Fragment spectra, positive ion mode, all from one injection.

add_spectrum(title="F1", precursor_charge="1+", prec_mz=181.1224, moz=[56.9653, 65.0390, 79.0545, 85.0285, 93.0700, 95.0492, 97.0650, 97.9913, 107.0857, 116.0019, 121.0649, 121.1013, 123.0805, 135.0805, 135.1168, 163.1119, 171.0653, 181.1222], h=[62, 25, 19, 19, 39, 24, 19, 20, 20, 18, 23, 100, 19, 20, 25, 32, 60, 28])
The ion is C11H17O2+. Eluted at 2.9 min.
Assigned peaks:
  m/z 65.0390 C5H5+
  m/z 79.0545 C6H7+
  m/z 85.0285 C4H5O2+ loss of C7H12
  m/z 93.0700 C7H9+ loss of C4H8O2
  m/z 95.0492 C6H7O+ loss of C5H10O
  m/z 97.0650 C6H9O+ loss of C5H8O
  m/z 107.0857 C8H11+ loss of C3H6O2
  m/z 121.0649 C8H9O+ loss of C3H8O
  m/z 135.1168 C10H15+ loss of CH2O2
  m/z 163.1119 C11H15O+ loss of H2O
  m/z 181.1222 C11H17O2+ precursor

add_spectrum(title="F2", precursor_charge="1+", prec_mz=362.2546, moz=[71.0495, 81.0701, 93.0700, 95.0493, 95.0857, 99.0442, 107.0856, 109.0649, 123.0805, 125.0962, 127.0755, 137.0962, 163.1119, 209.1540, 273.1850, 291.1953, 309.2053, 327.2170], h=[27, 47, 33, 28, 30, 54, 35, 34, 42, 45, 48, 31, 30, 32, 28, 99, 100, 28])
Ion C18H36NO6+, likely [M+NH4]+ of C18H32O6; structure open. Eluted at 2.9 min.
Assigned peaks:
  m/z 71.0495 C4H7O+
  m/z 81.0701 C6H9+
  m/z 93.0700 C7H9+
  m/z 95.0493 C6H7O+
  m/z 95.0857 C7H11+
  m/z 99.0442 C5H7O2+
  m/z 107.0856 C8H11+
  m/z 109.0649 C7H9O+
  m/z 127.0755 C7H11O2+
  m/z 137.0962 C9H13O+
  m/z 163.1119 C11H15O+
  m/z 273.1850 C18H25O2+ loss of H11NO4
  m/z 291.1953 C18H27O3+ loss of H9NO3
  m/z 309.2053 C18H29O4+ loss of 2 H2O + NH3
  m/z 327.2170 C18H31O5+ loss of H2O + NH3
Chance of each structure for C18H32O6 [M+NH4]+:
  delta14-10-PhytoF, CCC(O)C=CC1OC(C(O)CCCCCCCC(=O)O)CC1O (6%)
  delta14-9-PhytoF, CCC(O)C=CC(O)C1CC(O)C(CCCCCCCC(=O)O)O1 (5%)
  FA 18:2+4O, CCC(O)C1CC(O)C(C=CC(O)CCCCCCCC(=O)O)O1 (4%)
  something else (85%)

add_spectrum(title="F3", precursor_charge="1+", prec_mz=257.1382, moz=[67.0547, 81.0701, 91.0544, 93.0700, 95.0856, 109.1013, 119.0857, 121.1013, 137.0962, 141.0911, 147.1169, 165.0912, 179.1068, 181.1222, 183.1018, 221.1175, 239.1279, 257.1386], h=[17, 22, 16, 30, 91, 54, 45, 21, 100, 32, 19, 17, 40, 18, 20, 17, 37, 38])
The ion is C13H21O5+. Eluted at 2.9 min.
Assigned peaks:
  m/z 67.0547 C5H7+
  m/z 81.0701 C6H9+
  m/z 91.0544 C7H7+
  m/z 93.0700 C7H9+
  m/z 95.0856 C7H11+
  m/z 109.1013 C8H13+
  m/z 119.0857 C9H11+
  m/z 137.0962 C9H13O+
  m/z 141.0911 C8H13O2+
  m/z 147.1169 C11H15+
  m/z 165.0912 C10H13O2+ loss of C3H8O3
  m/z 179.1068 C11H15O2+ loss of C2H6O3
  m/z 181.1222 C11H17O2+ loss of C2H4O3
  m/z 183.1018 C10H15O3+ loss of C3H6O2
  m/z 221.1175 C13H17O3+ loss of 2 H2O
  m/z 239.1279 C13H19O4+ loss of H2O
  m/z 257.1386 C13H21O5+ precursor

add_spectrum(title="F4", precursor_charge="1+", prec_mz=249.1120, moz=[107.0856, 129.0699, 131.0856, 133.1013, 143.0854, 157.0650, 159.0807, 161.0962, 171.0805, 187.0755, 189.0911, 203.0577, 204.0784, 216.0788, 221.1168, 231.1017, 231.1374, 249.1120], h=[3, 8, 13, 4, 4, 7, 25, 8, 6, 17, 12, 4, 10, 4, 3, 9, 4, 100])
The ion is C14H17O4+. Eluted at 2.9 min.
Assigned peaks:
  m/z 107.0856 C8H11+
  m/z 129.0699 C10H9+
  m/z 131.0856 C10H11+
  m/z 143.0854 C11H11+
  m/z 157.0650 C11H9O+ loss of C3H8O3
  m/z 159.0807 C11H11O+ loss of C3H6O3
  m/z 161.0962 C11H13O+ loss of C3H4O3
  m/z 171.0805 C12H11O+ loss of C2H6O3
  m/z 187.0755 C12H11O2+ loss of C2H6O2
  m/z 189.0911 C12H13O2+ loss of C2H4O2
  m/z 204.0784 C12H12O3+•
  m/z 216.0788 C13H12O3+•
  m/z 221.1168 C13H17O3+ loss of CO
  m/z 231.1017 C14H15O3+ loss of H2O
  m/z 249.1120 C14H17O4+ precursor

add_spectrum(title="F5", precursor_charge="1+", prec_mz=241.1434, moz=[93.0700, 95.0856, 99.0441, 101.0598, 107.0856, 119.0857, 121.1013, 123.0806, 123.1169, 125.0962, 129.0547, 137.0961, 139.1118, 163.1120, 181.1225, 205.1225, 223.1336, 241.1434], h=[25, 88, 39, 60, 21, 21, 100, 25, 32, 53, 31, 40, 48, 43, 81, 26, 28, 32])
The ion is C13H21O4+. Eluted at 2.9 min.
Assigned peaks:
  m/z 93.0700 C7H9+
  m/z 95.0856 C7H11+
  m/z 99.0441 C5H7O2+
  m/z 101.0598 C5H9O2+
  m/z 107.0856 C8H11+
  m/z 119.0857 C9H11+
  m/z 123.1169 C9H15+
  m/z 129.0547 C6H9O3+
  m/z 137.0961 C9H13O+
  m/z 139.1118 C9H15O+
  m/z 163.1120 C11H15O+ loss of C2H6O3
  m/z 181.1225 C11H17O2+ loss of C2H4O2
  m/z 205.1225 C13H17O2+ loss of 2 H2O
  m/z 223.1336 C13H19O3+ loss of H2O
  m/z 241.1434 C13H21O4+ precursor

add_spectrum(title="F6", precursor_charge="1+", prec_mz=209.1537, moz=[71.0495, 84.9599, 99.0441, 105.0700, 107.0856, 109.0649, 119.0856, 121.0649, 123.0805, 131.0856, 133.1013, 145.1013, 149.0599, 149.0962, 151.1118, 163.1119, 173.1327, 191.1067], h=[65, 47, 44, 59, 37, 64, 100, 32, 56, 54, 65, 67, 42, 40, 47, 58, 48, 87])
The ion is C13H21O2+. Co-elutes with F2, which gives this ion as a fragment: possibly formed in the source. Eluted at 2.9 min.
Assigned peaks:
  m/z 71.0495 C4H7O+
  m/z 99.0441 C5H7O2+
  m/z 105.0700 C8H9+
  m/z 107.0856 C8H11+
  m/z 109.0649 C7H9O+
  m/z 119.0856 C9H11+ loss of C4H10O2
  m/z 121.0649 C8H9O+ loss of C5H12O
  m/z 131.0856 C10H11+ loss of C3H10O2
  m/z 145.1013 C11H13+ loss of C2H8O2
  m/z 149.0962 C10H13O+ loss of C3H8O
  m/z 151.1118 C10H15O+ loss of C3H6O
  m/z 163.1119 C11H15O+ loss of C2H6O
  m/z 173.1327 C13H17+ loss of 2 H2O

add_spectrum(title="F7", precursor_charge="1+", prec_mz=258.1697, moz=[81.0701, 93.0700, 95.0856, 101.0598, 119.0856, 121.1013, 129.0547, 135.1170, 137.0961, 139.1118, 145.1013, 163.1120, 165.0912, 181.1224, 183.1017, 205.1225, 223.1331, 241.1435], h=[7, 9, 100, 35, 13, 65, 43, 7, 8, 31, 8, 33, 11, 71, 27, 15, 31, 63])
The ion is C13H24NO4+. Eluted at 2.9 min.
Assigned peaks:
  m/z 81.0701 C6H9+
  m/z 93.0700 C7H9+
  m/z 95.0856 C7H11+
  m/z 101.0598 C5H9O2+
  m/z 119.0856 C9H11+
  m/z 129.0547 C6H9O3+
  m/z 135.1170 C10H15+
  m/z 137.0961 C9H13O+
  m/z 139.1118 C9H15O+
  m/z 145.1013 C11H13+
  m/z 163.1120 C11H15O+ loss of C2H9NO3
  m/z 165.0912 C10H13O2+ loss of C3H11NO2
  m/z 181.1224 C11H17O2+ loss of C2H7NO2
  m/z 183.1017 C10H15O3+ loss of C3H9NO
  m/z 205.1225 C13H17O2+ loss of 2 H2O + NH3
  m/z 223.1331 C13H19O3+ loss of H2O + NH3
  m/z 241.1435 C13H21O4+ loss of NH3

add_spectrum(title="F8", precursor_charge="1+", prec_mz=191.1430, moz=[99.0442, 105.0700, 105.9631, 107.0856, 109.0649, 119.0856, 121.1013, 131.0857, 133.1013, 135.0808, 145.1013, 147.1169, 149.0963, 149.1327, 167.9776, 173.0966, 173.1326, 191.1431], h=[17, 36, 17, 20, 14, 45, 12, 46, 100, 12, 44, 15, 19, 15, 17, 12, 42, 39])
The ion is C13H19O+. Eluted at 2.9 min.
Assigned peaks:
  m/z 105.0700 C8H9+ loss of C5H10O
  m/z 107.0856 C8H11+ loss of C5H8O
  m/z 109.0649 C7H9O+ loss of C6H10
  m/z 119.0856 C9H11+ loss of C4H8O
  m/z 131.0857 C10H11+ loss of C3H8O
  m/z 145.1013 C11H13+ loss of C2H6O
  m/z 147.1169 C11H15+ loss of C2H4O
  m/z 149.0963 C10H13O+ loss of C3H6
  m/z 149.1327 C11H17+ loss of C2H2O
  m/z 173.1326 C13H17+ loss of H2O
  m/z 191.1431 C13H19O+ precursor

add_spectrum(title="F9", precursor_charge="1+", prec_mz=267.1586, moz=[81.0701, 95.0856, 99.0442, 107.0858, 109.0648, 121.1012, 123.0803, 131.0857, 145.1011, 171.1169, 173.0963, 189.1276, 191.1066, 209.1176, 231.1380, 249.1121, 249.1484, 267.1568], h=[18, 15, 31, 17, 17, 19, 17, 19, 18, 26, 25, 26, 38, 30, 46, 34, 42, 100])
Unknown. Eluted at 2.9 min.

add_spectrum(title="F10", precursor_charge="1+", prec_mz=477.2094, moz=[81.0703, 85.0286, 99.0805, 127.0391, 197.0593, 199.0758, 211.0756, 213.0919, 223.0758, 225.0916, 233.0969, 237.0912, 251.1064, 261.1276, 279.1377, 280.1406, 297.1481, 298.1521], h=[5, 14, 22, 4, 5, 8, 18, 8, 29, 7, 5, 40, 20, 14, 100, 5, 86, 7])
Ion C25H33O9+, likely [M+H]+ of C25H32O9; structure open. Eluted at 2.9 min.
Assigned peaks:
  m/z 81.0703 C6H9+
  m/z 85.0286 C4H5O2+
  m/z 99.0805 C6H11O+
  m/z 127.0391 C6H7O3+
  m/z 197.0593 C13H9O2+
  m/z 199.0758 C13H11O2+
  m/z 211.0756 C14H11O2+
  m/z 213.0919 C14H13O2+
  m/z 223.0758 C15H11O2+
  m/z 225.0916 C15H13O2+
  m/z 233.0969 C17H13O+
  m/z 237.0912 C16H13O2+
  m/z 251.1064 C17H15O2+
  m/z 261.1276 C19H17O+
  m/z 279.1377 C19H19O2+
  m/z 297.1481 C19H21O3+

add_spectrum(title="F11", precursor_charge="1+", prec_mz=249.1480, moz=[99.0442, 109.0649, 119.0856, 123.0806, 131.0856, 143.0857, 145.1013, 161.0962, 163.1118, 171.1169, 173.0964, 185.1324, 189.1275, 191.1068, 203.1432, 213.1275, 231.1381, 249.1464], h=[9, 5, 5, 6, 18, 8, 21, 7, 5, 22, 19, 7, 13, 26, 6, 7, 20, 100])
Unassigned. Eluted at 3.0 min.

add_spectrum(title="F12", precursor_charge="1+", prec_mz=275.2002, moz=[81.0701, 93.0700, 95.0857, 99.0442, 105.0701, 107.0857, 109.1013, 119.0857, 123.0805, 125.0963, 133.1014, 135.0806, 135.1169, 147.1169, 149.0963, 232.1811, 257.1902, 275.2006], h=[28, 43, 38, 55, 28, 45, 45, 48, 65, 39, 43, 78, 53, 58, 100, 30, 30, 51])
The ion is C18H27O2+. Eluted at 3.0 min.
Assigned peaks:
  m/z 81.0701 C6H9+
  m/z 93.0700 C7H9+
  m/z 95.0857 C7H11+
  m/z 99.0442 C5H7O2+
  m/z 105.0701 C8H9+
  m/z 107.0857 C8H11+
  m/z 109.1013 C8H13+
  m/z 119.0857 C9H11+
  m/z 135.1169 C10H15+
  m/z 147.1169 C11H15+
  m/z 149.0963 C10H13O+
  m/z 232.1811 C16H24O+•
  m/z 257.1902 C18H25O+ loss of H2O
  m/z 275.2006 C18H27O2+ precursor

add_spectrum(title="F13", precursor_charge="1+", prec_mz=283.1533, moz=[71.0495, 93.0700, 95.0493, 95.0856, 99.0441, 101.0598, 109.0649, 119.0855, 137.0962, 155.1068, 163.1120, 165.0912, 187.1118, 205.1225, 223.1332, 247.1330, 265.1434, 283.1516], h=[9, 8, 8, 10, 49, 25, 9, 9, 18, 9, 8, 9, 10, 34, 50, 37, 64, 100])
Not annotated. Eluted at 3.0 min.

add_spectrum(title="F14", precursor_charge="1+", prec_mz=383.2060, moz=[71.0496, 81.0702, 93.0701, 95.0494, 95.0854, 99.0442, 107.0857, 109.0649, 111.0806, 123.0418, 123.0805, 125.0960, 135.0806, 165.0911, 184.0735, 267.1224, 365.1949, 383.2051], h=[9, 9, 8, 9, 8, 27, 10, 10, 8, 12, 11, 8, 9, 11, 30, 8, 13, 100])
Level 4: C20H31O7+. Eluted at 3.0 min.
Assigned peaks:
  m/z 71.0496 C4H7O+
  m/z 81.0702 C6H9+
  m/z 93.0701 C7H9+
  m/z 95.0494 C6H7O+
  m/z 95.0854 C7H11+
  m/z 99.0442 C5H7O2+
  m/z 107.0857 C8H11+
  m/z 109.0649 C7H9O+
  m/z 111.0806 C7H11O+
  m/z 165.0911 C10H13O2+
  m/z 184.0735 C9H12O4+•
  m/z 267.1224 C14H19O5+
  m/z 365.1949 C20H29O6+ loss of H2O
  m/z 383.2051 C20H31O7+ precursor

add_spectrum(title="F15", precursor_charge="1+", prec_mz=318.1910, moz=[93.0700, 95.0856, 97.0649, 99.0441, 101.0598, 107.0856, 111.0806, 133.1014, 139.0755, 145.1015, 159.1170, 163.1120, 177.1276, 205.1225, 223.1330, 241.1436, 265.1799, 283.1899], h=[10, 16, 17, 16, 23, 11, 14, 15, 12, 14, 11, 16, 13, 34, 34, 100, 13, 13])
Ion C15H28NO6+, likely [M+NH4]+ of C15H24O6; structure open. Eluted at 3.0 min.
Assigned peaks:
  m/z 93.0700 C7H9+
  m/z 95.0856 C7H11+
  m/z 97.0649 C6H9O+
  m/z 99.0441 C5H7O2+
  m/z 101.0598 C5H9O2+
  m/z 107.0856 C8H11+
  m/z 111.0806 C7H11O+
  m/z 139.0755 C8H11O2+
  m/z 145.1015 C11H13+
  m/z 159.1170 C12H15+
  m/z 163.1120 C11H15O+
  m/z 177.1276 C12H17O+
  m/z 205.1225 C13H17O2+
  m/z 223.1330 C13H19O3+ loss of C2H9NO3
  m/z 241.1436 C13H21O4+ loss of C2H7NO2

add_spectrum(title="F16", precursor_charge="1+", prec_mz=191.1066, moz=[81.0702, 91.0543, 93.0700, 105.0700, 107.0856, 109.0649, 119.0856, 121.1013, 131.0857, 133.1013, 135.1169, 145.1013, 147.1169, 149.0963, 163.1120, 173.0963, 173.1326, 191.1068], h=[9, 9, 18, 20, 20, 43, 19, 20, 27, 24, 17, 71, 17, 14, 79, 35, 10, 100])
The ion is C12H15O2+. May be an in-source fragment of F11. Eluted at 3.0 min.
Assigned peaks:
  m/z 81.0702 C6H9+
  m/z 91.0543 C7H7+
  m/z 93.0700 C7H9+ loss of C5H6O2
  m/z 105.0700 C8H9+ loss of C4H6O2
  m/z 107.0856 C8H11+ loss of C4H4O2
  m/z 109.0649 C7H9O+ loss of C5H6O
  m/z 119.0856 C9H11+ loss of C3H4O2
  m/z 131.0857 C10H11+ loss of C2H4O2
  m/z 135.1169 C10H15+ loss of C2O2
  m/z 145.1013 C11H13+ loss of CH2O2
  m/z 147.1169 C11H15+ loss of CO2
  m/z 149.0963 C10H13O+ loss of C2H2O
  m/z 163.1120 C11H15O+ loss of CO
  m/z 173.0963 C12H13O+ loss of H2O
  m/z 191.1068 C12H15O2+ precursor

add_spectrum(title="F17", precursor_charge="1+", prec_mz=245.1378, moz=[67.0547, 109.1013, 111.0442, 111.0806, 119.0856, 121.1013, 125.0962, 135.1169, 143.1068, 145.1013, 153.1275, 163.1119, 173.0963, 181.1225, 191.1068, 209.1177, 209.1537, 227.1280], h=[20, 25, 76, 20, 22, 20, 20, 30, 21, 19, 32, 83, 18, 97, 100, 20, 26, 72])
Ion C12H21O5+, likely [M+H]+ of C12H20O5; structure open. Eluted at 3.0 min.
Assigned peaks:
  m/z 67.0547 C5H7+
  m/z 109.1013 C8H13+
  m/z 111.0442 C6H7O2+
  m/z 111.0806 C7H11O+
  m/z 119.0856 C9H11+
  m/z 135.1169 C10H15+
  m/z 143.1068 C8H15O2+
  m/z 145.1013 C11H13+
  m/z 153.1275 C10H17O+ loss of C2H4O4
  m/z 163.1119 C11H15O+ loss of CH6O4
  m/z 173.0963 C12H13O+ loss of H8O4
  m/z 181.1225 C11H17O2+ loss of CH2O2 + H2O
  m/z 191.1068 C12H15O2+ loss of 3 H2O
  m/z 209.1177 C12H17O3+ loss of 2 H2O
  m/z 227.1280 C12H19O4+ loss of H2O

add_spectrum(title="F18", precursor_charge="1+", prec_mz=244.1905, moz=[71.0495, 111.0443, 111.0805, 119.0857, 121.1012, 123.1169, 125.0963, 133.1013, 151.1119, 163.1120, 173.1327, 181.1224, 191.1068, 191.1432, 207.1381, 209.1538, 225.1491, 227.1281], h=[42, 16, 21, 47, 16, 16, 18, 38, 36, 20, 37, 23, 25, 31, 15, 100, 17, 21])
Ion C13H26NO3+, likely [M+NH4]+ of C13H22O3; structure open. Eluted at 3.0 min.
Assigned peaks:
  m/z 71.0495 C4H7O+
  m/z 111.0443 C6H7O2+
  m/z 111.0805 C7H11O+
  m/z 119.0857 C9H11+
  m/z 123.1169 C9H15+
  m/z 151.1119 C10H15O+ loss of C3H11NO2
  m/z 163.1120 C11H15O+ loss of C2H11NO2
  m/z 173.1327 C13H17+ loss of H9NO3
  m/z 181.1224 C11H17O2+ loss of C2H9NO
  m/z 191.1432 C13H19O+ loss of 2 H2O + NH3
  m/z 209.1538 C13H21O2+ loss of H2O + NH3

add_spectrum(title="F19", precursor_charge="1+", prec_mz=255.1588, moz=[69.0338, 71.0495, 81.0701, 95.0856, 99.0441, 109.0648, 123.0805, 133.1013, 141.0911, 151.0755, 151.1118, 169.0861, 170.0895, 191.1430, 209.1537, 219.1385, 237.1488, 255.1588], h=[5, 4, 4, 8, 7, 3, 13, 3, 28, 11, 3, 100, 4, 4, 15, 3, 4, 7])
The ion is C14H23O4+. Eluted at 3.0 min.
Assigned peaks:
  m/z 69.0338 C4H5O+
  m/z 71.0495 C4H7O+
  m/z 81.0701 C6H9+
  m/z 95.0856 C7H11+
  m/z 99.0441 C5H7O2+
  m/z 141.0911 C8H13O2+
  m/z 151.0755 C9H11O2+
  m/z 169.0861 C9H13O3+ loss of C5H10O
  m/z 209.1537 C13H21O2+ loss of CH2O2
  m/z 237.1488 C14H21O3+ loss of H2O
  m/z 255.1588 C14H23O4+ precursor

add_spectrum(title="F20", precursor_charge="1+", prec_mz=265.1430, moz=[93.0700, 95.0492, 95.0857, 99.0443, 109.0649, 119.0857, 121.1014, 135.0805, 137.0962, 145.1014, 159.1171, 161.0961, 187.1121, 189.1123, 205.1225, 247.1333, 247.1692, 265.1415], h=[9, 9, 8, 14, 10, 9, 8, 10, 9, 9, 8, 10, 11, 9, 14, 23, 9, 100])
Unassigned. Eluted at 3.1 min.

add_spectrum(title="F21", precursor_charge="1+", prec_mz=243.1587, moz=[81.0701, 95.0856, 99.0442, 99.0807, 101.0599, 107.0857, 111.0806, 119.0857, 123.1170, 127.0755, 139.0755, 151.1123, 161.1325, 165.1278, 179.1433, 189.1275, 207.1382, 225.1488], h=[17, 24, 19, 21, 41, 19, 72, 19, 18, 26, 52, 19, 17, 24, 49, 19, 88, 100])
The ion is C13H23O4+. Eluted at 3.1 min.
Assigned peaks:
  m/z 81.0701 C6H9+
  m/z 95.0856 C7H11+
  m/z 99.0442 C5H7O2+
  m/z 99.0807 C6H11O+
  m/z 101.0599 C5H9O2+
  m/z 107.0857 C8H11+
  m/z 111.0806 C7H11O+
  m/z 119.0857 C9H11+
  m/z 123.1170 C9H15+
  m/z 127.0755 C7H11O2+
  m/z 139.0755 C8H11O2+
  m/z 151.1123 C10H15O+ loss of C3H8O3
  m/z 161.1325 C12H17+ loss of CH6O4
  m/z 165.1278 C11H17O+ loss of C2H6O3
  m/z 179.1433 C12H19O+ loss of CH2O2 + H2O
  m/z 189.1275 C13H17O+ loss of 3 H2O
  m/z 207.1382 C13H19O2+ loss of 2 H2O
  m/z 225.1488 C13H21O3+ loss of H2O

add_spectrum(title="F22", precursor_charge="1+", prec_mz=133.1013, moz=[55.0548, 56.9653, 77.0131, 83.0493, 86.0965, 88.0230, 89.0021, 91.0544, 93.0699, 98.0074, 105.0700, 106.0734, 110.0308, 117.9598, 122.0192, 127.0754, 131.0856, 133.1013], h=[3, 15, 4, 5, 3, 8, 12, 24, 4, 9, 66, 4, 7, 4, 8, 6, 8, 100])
The ion is C10H13+. Possibly formed in the source. Eluted at 3.1 min.
Assigned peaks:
  m/z 55.0548 C4H7+ loss of C6H6
  m/z 91.0544 C7H7+ loss of C3H6
  m/z 93.0699 C7H9+ loss of C3H4
  m/z 105.0700 C8H9+ loss of C2H4

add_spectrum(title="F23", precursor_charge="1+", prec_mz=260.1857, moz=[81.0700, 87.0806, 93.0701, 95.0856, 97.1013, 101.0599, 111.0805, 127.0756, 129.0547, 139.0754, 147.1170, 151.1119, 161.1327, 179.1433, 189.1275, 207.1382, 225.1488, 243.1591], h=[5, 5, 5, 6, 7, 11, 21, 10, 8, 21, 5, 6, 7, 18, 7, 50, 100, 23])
The ion is C13H26NO4+. Eluted at 3.1 min.
Assigned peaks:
  m/z 81.0700 C6H9+
  m/z 87.0806 C5H11O+
  m/z 93.0701 C7H9+
  m/z 95.0856 C7H11+
  m/z 97.1013 C7H13+
  m/z 101.0599 C5H9O2+
  m/z 111.0805 C7H11O+
  m/z 127.0756 C7H11O2+
  m/z 129.0547 C6H9O3+
  m/z 139.0754 C8H11O2+
  m/z 147.1170 C11H15+
  m/z 151.1119 C10H15O+
  m/z 161.1327 C12H17+ loss of CH9NO4
  m/z 179.1433 C12H19O+ loss of CH7NO3
  m/z 189.1275 C13H17O+ loss of H9NO3
  m/z 207.1382 C13H19O2+ loss of 2 H2O + NH3
  m/z 225.1488 C13H21O3+ loss of H2O + NH3
  m/z 243.1591 C13H23O4+ loss of NH3

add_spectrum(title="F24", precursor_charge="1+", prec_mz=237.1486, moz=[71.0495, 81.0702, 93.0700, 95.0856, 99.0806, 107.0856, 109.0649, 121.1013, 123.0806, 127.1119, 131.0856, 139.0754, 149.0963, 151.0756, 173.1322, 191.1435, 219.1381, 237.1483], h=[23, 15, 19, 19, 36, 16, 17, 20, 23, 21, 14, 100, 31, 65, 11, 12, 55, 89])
The ion is C14H21O3+. Eluted at 3.1 min.
Assigned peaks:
  m/z 71.0495 C4H7O+
  m/z 81.0702 C6H9+
  m/z 93.0700 C7H9+
  m/z 95.0856 C7H11+
  m/z 99.0806 C6H11O+
  m/z 107.0856 C8H11+
  m/z 109.0649 C7H9O+
  m/z 127.1119 C8H15O+
  m/z 131.0856 C10H11+
  m/z 139.0754 C8H11O2+ loss of C6H10O
  m/z 149.0963 C10H13O+ loss of C4H8O2
  m/z 151.0756 C9H11O2+ loss of C5H10O
  m/z 173.1322 C13H17+ loss of CH2O2 + H2O
  m/z 191.1435 C13H19O+ loss of CH2O2
  m/z 219.1381 C14H19O2+ loss of H2O
  m/z 237.1483 C14H21O3+ precursor

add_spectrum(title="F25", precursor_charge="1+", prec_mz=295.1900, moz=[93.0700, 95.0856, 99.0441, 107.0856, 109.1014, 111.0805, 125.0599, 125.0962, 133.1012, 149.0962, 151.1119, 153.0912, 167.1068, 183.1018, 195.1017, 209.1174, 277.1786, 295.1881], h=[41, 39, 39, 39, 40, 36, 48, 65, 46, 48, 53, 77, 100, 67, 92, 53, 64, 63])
Unassigned. Eluted at 3.1 min.

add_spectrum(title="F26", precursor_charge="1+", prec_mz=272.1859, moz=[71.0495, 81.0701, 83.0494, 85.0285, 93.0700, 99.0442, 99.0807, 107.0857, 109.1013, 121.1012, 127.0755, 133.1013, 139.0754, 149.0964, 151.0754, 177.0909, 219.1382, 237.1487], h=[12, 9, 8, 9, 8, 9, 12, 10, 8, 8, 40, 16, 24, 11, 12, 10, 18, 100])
The ion is C14H26NO4+. Eluted at 3.1 min.
Assigned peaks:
  m/z 71.0495 C4H7O+
  m/z 81.0701 C6H9+
  m/z 83.0494 C5H7O+
  m/z 85.0285 C4H5O2+
  m/z 93.0700 C7H9+
  m/z 99.0442 C5H7O2+
  m/z 99.0807 C6H11O+
  m/z 107.0857 C8H11+
  m/z 109.1013 C8H13+
  m/z 127.0755 C7H11O2+
  m/z 139.0754 C8H11O2+
  m/z 149.0964 C10H13O+
  m/z 177.0909 C11H13O2+ loss of C3H13NO2
  m/z 219.1382 C14H19O2+ loss of 2 H2O + NH3
  m/z 237.1487 C14H21O3+ loss of H2O + NH3

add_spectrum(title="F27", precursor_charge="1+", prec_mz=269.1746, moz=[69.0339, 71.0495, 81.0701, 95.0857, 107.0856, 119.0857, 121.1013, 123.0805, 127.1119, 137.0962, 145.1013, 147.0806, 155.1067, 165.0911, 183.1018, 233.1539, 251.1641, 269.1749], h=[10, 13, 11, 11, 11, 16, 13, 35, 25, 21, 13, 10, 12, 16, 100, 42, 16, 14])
The ion is C15H25O4+. Eluted at 3.1 min.
Assigned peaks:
  m/z 69.0339 C4H5O+
  m/z 71.0495 C4H7O+
  m/z 81.0701 C6H9+
  m/z 95.0857 C7H11+
  m/z 107.0856 C8H11+
  m/z 119.0857 C9H11+
  m/z 127.1119 C8H15O+
  m/z 137.0962 C9H13O+
  m/z 145.1013 C11H13+
  m/z 147.0806 C10H11O+
  m/z 155.1067 C9H15O2+
  m/z 165.0911 C10H13O2+
  m/z 183.1018 C10H15O3+ loss of C5H10O
  m/z 233.1539 C15H21O2+ loss of 2 H2O
  m/z 251.1641 C15H23O3+ loss of H2O
  m/z 269.1749 C15H25O4+ precursor

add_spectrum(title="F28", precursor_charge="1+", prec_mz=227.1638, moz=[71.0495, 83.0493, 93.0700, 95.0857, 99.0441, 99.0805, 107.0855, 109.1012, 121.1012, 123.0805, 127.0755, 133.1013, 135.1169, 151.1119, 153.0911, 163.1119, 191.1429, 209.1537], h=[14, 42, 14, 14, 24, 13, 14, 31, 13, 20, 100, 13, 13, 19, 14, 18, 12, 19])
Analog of 7-methylidene-10-oxo-4-propan-2-ylundec-5-enoic acid (C=C(C=CC(CCC(=O)O)C(C)C)CCC(C)=O); mass difference -26.0157, -C2H2. (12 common, 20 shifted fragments) Likely C13H22O3, observed as [M+H]+. The scaffold is a hypothesis. Eluted at 3.1 min.
Assigned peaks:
  m/z 71.0495 C4H7O+
  m/z 83.0493 C5H7O+
  m/z 93.0700 C7H9+
  m/z 95.0857 C7H11+
  m/z 99.0441 C5H7O2+
  m/z 107.0855 C8H11+
  m/z 109.1012 C8H13+
  m/z 127.0755 C7H11O2+
  m/z 135.1169 C10H15+ loss of C3H8O3
  m/z 151.1119 C10H15O+ loss of C3H8O2
  m/z 153.0911 C9H13O2+ loss of C4H10O
  m/z 163.1119 C11H15O+ loss of C2H8O2
  m/z 191.1429 C13H19O+ loss of 2 H2O
  m/z 209.1537 C13H21O2+ loss of H2O

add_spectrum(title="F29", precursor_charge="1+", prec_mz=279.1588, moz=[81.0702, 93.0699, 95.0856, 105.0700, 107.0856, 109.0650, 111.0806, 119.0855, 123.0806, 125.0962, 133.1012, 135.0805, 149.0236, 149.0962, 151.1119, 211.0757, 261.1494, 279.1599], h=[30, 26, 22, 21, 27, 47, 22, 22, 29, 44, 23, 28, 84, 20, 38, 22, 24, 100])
The ion is C16H23O4+. Eluted at 3.1 min.
Assigned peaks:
  m/z 81.0702 C6H9+
  m/z 93.0699 C7H9+
  m/z 95.0856 C7H11+
  m/z 105.0700 C8H9+
  m/z 107.0856 C8H11+
  m/z 109.0650 C7H9O+
  m/z 111.0806 C7H11O+
  m/z 119.0855 C9H11+
  m/z 149.0236 C8H5O3+
  m/z 149.0962 C10H13O+
  m/z 151.1119 C10H15O+
  m/z 261.1494 C16H21O3+ loss of H2O
  m/z 279.1599 C16H23O4+ precursor

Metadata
Sample origin: Homo sapiens
Mass spectrometer: Q Exactive
Clinical group: healthy
Material: vagina
Extract: ethanol-water (9:1)
Method: C18 positive ESI, Q Exactive
Data set: Amerindians UrbanizationGradient
Tags: feces, urine, skin, urban
